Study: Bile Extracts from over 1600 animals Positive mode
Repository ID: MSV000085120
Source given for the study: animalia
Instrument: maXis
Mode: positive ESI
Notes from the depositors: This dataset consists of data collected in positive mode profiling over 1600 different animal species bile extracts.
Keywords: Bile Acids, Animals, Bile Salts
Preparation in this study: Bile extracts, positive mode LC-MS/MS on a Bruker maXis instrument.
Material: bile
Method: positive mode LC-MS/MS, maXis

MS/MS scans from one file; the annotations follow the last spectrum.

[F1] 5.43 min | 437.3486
437.349   100.0 "C24H45N4O3+ precursor", 421.327   3.4, 420.318   12.5 "C24H42N3O3+", 384.327   3.6, 379.306   9.7 "C21H39N4O2+", 378.299   31.9 "C23H40NO3+", 378.265   6.4, 378.177   3.1, 377.315   6.2 "C23H41N2O2+", 365.317   4.4 "C22H41N2O2+", 334.309   4.8, 280.263   5.2 "C18H34NO+", 263.239   9.5 "C18H31O+", 245.225   4.5 "C18H29+", 184.076   4.0 "C12H10NO+", 176.131   5.6, 176.108   3.0 "C11H14NO+", 175.122   51.5 "C11H15N2+", 175.090   10.9, 163.151   3.2, 161.142   3.2, 159.097   7.9, 158.096   59.6 "C11H12N+", 157.107   5.2 "C6H13N4O+", 149.139   3.0 "C5H17N4O+", 147.117   3.6 "C11H15+", 135.119   3.2, 133.105   4.5, 130.095   4.8, 123.117   5.0 "C9H15+", 116.073   22.9, 115.089   9.6, 112.089   14.3, 109.107   5.0, 105.075   3.0, 95.089   4.2
[F2] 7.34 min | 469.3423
205.097   12.5 "C11H13N2O2+", 189.075   12.8, 188.071   100.0 "C11H10NO2+", 187.087   4.4 "C11H11N2O+", 170.062   5.8, 159.093   23.2, 146.063   18.7, 132.083   4.9
[F3] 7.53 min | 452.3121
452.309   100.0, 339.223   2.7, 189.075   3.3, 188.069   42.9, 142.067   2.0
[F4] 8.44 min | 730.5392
730.549   4.5, 590.525   10.4 "C34H73NO4P+", 589.519   20.0 "C38H69O4+", 589.480   8.5 "C37H65O5+", 339.283   4.2, 185.078   4.5, 184.075   100.0 "C12H10NO+"

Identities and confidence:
F1 (437.3486): Ion C24H45N4O3+, likely [M+H]+ of C24H44N4O3; structure open. Likely class: Carboxylic acids and derivatives.
F2 (469.3423): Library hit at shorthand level: FA 18:1 amide of tryptophan | C29H44N2O3 | [M+H]+. The chain is known only by its carbons and double bonds.
F3 (452.3121): Ion C27H43NNaO3+, likely [M+Na]+ of C27H43NO3; structure open. Likely class: Carboxylic acids and derivatives. This ion alone may not settle the call.
F4 (730.5392): Composition C40H77NO8P+; not identified further. Likely class: Glycerophospholipids.
